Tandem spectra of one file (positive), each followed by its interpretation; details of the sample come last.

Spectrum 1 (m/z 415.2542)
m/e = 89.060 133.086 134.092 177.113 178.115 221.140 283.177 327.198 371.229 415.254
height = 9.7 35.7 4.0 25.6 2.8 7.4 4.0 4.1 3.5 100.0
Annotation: Ion formula C18H39O10+; adduct and structure open. Class: Organooxygen compounds. May be an in-source fragment. (p = 0.99). Eluted at 149 s.
Assigned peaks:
  89.060: C4H9O2+
  133.086: C6H13O3+
  177.113: C8H17O4+
  221.140: C10H21O5+
  283.177: C12H27O7+
  371.229: C16H35O9+ (C2H4O lost)
  415.254: precursor

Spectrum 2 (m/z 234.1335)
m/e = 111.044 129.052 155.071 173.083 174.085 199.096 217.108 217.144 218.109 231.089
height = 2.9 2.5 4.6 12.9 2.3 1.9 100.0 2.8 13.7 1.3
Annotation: C10H16O5, seen as [M+NH4]+; assigned to Lactone G (AA-DEG), O=C1CCCCC(=O)OCCOCCO1. (p = 0.90). Eluted at 157 s.
Assigned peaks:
  155.071: C8H11O3+ (C2H9NO2 lost)
  217.108: C10H17O5+ (NH3 lost)
Chance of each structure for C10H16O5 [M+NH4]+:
  Lactone G (AA-DEG), O=C1CCCCC(=O)OCCOCCO1, p=0.90
  other, p=0.10

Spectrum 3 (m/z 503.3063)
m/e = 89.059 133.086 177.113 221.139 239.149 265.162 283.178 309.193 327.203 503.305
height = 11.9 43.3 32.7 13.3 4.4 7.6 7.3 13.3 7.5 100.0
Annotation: Ion formula C22H47O12+; adduct and structure open. Class: Organooxygen compounds. (p = 0.99). Eluted at 162 s.
Assigned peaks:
  89.059: C4H9O2+
  133.086: C6H13O3+
  177.113: C8H17O4+
  221.139: C10H21O5+
  239.149: C10H23O6+
  309.193: C14H29O7+
  327.203: C14H31O8+
  503.305: precursor

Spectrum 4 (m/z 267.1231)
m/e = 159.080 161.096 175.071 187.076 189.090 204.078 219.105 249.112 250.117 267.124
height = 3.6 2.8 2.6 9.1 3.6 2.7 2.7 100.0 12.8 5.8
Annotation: Ion C14H19O5+, likely [M+H]+ of C14H18O5; structure open. (p = 0.94). Eluted at 169 s.
Assigned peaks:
  187.076: C12H11O2+ (C2H8O3 lost)
  249.112: C14H17O4+ (H2O lost)
  267.124: precursor

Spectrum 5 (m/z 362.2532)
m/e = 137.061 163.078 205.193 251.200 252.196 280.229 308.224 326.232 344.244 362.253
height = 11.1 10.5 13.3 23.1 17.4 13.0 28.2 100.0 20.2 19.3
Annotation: Ion C18H36NO6+, likely [M+H]+ of C18H35NO6; structure open. (p = 0.73). Eluted at 192 s.
Assigned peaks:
  137.061: C8H9O2+
  251.200: C16H27O2+
  252.196: C15H26NO2+
  280.229: C17H30NO2+ (CH6O4 lost)
  308.224: C18H30NO3+ (3 H2O lost)
  326.232: C18H32NO4+ (2 H2O lost)
  344.244: C18H34NO5+ (H2O lost)
  362.253: precursor
Chance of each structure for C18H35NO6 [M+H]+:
  Broussonetine F, O=C(CCCCO)CCCCCCCC(O)C1NC(CO)C(O)C1O, p=0.10
  Broussonetine E, O=C(CCCO)CCCCCCCCC(O)C1NC(CO)C(O)C1O, p=0.08
  other, p=0.82

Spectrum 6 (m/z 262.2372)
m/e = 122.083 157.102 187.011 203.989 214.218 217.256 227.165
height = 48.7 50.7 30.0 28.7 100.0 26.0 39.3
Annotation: No confident match or formula. Eluted at 250 s.

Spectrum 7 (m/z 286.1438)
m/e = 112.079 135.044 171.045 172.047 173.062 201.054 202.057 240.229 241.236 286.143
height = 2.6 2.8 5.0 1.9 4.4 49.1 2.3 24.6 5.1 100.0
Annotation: Ion formula C17H20NO3+; adduct and structure open. Class: Benzodioxoles. (p = 1.00). Eluted at 294 s.
Assigned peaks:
  135.044: C8H7O2+
  171.045: C11H7O2+
  201.054: C12H9O3+ (C5H11N lost)
  286.143: precursor

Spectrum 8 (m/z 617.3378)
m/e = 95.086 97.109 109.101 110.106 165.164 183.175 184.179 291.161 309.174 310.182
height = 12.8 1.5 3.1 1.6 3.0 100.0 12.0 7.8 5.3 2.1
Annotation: Ion formula C28H57O10S2+; adduct and structure open. (p = 0.96). Eluted at 301 s.
Assigned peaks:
  95.086: C7H11+
  183.175: C12H23O+
  309.174: C14H29O5S+
Chance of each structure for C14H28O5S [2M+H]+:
  2-dodecanoyloxyethanesulfonic acid, CCCCCCCCCCCC(=O)OCCS(=O)(=O)O, p=0.30
  other, p=0.70

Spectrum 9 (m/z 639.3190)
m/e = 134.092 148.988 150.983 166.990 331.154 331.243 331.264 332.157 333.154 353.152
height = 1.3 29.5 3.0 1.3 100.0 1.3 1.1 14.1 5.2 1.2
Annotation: Ion formula C28H56NaO10S2+; adduct and structure open. (p = 0.94). Eluted at 301 s.
Assigned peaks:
  148.988: C2H6NaO4S+

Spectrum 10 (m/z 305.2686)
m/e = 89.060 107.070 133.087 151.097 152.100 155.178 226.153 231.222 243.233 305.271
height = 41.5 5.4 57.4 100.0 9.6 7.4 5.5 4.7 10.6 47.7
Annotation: Ion C17H37O4+, likely [M+H]+ of C17H36O4; structure open. Class: Organooxygen compounds. (p = 0.99). Eluted at 330 s.
Assigned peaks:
  107.070: C4H11O3+
  151.097: C6H15O4+
  243.233: C15H31O2+ (C2H6O2 lost)
Chance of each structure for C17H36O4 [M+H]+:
  2-[2-(2-undecoxyethoxy)ethoxy]ethanol, CCCCCCCCCCCOCCOCCOCCO, p=0.60
  other, p=0.40

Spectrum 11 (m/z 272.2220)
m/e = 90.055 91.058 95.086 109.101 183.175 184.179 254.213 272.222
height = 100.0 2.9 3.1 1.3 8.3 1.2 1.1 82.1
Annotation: Ion formula C15H30NO3+; adduct and structure open. Class: Carboxylic acids and derivatives. (p = 1.00). Eluted at 341 s.
Assigned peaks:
  90.055: C3H8NO2+
  183.175: C12H23O+ (C3H7NO2 lost)
  272.222: precursor

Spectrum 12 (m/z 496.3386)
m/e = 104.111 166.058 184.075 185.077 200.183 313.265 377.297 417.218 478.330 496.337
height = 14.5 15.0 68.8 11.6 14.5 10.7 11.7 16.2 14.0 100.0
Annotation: Ion formula C24H51NO7P+; adduct and structure open. Class: Glycerophospholipids. (p = 0.98). Eluted at 349 s.
Assigned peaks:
  184.075: C12H10NO+
  478.330: C24H49NO6P+ (H2O lost)
  496.337: precursor

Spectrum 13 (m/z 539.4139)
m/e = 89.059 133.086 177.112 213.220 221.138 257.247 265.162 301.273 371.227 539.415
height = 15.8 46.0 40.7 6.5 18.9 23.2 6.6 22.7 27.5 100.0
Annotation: Ion C28H59O9+, likely [M+H]+ of C28H58O9; structure open. Class: Organooxygen compounds. (p = 0.97). Eluted at 394 s.
Assigned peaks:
  89.059: C4H9O2+
  133.086: C6H13O3+
  177.112: C8H17O4+
  221.138: C10H21O5+
  257.247: C16H33O2+
  301.273: C18H37O3+
  371.227: C16H35O9+
  539.415: precursor
Chance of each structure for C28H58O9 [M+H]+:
  Octaethylene glycol monododecyl ether, CCCCCCCCCCCCOCCOCCOCCOCCOCCOCCOCCOCCO, p=0.50
  other, p=0.50

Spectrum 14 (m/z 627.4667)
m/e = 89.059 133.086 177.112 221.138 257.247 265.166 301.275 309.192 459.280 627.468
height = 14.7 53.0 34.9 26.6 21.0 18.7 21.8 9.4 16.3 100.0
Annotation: Ion C32H67O11+, likely [M+H]+ of C32H66O11; structure open. Class: Organooxygen compounds. (p = 0.95). Eluted at 395 s.
Assigned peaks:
  89.059: C4H9O2+
  133.086: C6H13O3+
  177.112: C8H17O4+
  221.138: C10H21O5+
  257.247: C16H33O2+
  265.166: C12H25O6+
  301.275: C18H37O3+
  309.192: C14H29O7+
  459.280: C20H43O11+
  627.468: precursor
Chance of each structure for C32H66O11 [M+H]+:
  CCCCCCCCCCCCOCCOCCOCCOCCOCCOCCOCCOCCOCCOCCO, p=0.46
  other, p=0.54

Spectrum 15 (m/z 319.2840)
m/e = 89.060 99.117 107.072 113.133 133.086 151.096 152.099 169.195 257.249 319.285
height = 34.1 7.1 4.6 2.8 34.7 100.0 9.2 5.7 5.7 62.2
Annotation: Ion formula C18H39O4+; adduct and structure open. Class: Organooxygen compounds. (p = 0.99). Eluted at 399 s.
Assigned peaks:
  99.117: C7H15+
  107.072: C4H11O3+
  151.096: C6H15O4+
  169.195: C12H25+
  257.249: C16H33O2+ (C2H6O2 lost)
  319.285: precursor

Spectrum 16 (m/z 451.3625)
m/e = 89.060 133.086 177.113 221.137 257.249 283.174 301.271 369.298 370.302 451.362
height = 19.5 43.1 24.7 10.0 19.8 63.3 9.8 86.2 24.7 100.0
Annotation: Ion C24H51O7+, likely [M+H]+ of C24H50O7; structure open. Class: Organooxygen compounds. (p = 0.98). Eluted at 399 s.
Assigned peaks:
  257.249: C16H33O2+
  283.174: C12H27O7+
  369.298: C22H41O4+ (C2H10O3 lost)
  451.362: precursor
Chance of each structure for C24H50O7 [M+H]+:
  Hexaethylene glycol monododecyl ether, CCCCCCCCCCCCOCCOCCOCCOCCOCCOCCO, p=0.30
  other, p=0.70

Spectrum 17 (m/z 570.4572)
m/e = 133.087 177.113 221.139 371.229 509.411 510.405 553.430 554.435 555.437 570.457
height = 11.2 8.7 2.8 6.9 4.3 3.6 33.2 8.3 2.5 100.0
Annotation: Ion C29H64NO9+, likely [M+NH4]+ of C29H60O9; structure open. Class: Organooxygen compounds. (p = 0.93). Eluted at 417 s.
Assigned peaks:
  133.087: C6H13O3+
  177.113: C8H17O4+
  221.139: C10H21O5+
  371.229: C16H35O9+
  510.405: C26H56NO8+ (C3H8O lost)
  553.430: C29H61O9+ (NH3 lost)
  570.457: precursor
Chance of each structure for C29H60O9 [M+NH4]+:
  CCCCCCCCCCCCCOCCOCCOCCOCCOCCOCCOCCOCCO, p=0.33
  CC(C)CCCCCCCCCCOCCOCCOCCOCCOCCOCCOCCOCCO, p=0.07
  other, p=0.60

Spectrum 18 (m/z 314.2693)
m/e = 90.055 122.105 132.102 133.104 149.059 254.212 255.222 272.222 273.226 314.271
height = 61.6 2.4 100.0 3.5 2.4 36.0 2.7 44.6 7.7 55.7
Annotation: Ion C18H36NO3+, likely [M+H]+ of C18H35NO3; structure open. Class: Carboxylic acids and derivatives. (p = 0.98). Eluted at 418 s.
Assigned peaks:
  90.055: C3H8NO2+
  132.102: C6H14NO2+
  254.212: C15H28NO2+ (C3H8O lost)
  272.222: C15H30NO3+ (C3H6 lost)
  314.271: precursor
Chance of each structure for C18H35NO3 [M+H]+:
  propan-2-yl 2-[dodecanoyl(methyl)amino]acetate, CCCCCCCCCCCC(=O)N(C)CC(=O)OC(C)C, p=0.16
  other, p=0.84

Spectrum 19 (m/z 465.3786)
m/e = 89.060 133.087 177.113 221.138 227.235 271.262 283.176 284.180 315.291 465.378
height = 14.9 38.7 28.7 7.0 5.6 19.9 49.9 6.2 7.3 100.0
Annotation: Ion C25H53O7+, likely [M+H]+ of C25H52O7; structure open. (p = 0.98). Eluted at 418 s.
Assigned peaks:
  271.262: C17H35O2+
  283.176: C12H27O7+
  315.291: C19H39O3+
  465.378: precursor
Chance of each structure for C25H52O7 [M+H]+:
  CCCCCCCCCCCCCOCCOCCOCCOCCOCCOCCO, p=0.34
  CC(C)CCCCCCCCCCOCCOCCOCCOCCOCCOCCO, p=0.13
  other, p=0.53

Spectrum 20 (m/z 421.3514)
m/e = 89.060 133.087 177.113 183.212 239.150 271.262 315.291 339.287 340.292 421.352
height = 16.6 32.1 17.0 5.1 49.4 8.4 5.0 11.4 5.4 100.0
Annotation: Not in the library, but it fragments like Laureth-5 (CCCCCCCCCCCCOCCOCCOCCOCCOCCO) offset by +14.0157 = +CH2. Ion C23H49O6+, neutral C23H48O6. The formula is firmer than the structure. Eluted at 419 s.
Assigned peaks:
  183.212: C13H27+
  239.150: C10H23O6+
  421.352: precursor

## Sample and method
Species: Homo sapiens
MS platform: maXis
Preparation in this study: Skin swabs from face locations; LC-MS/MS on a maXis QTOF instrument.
Material: facial skin swab
Treatment: Colgate facial cleanser
Time: day 14, 88 hours after use
Project: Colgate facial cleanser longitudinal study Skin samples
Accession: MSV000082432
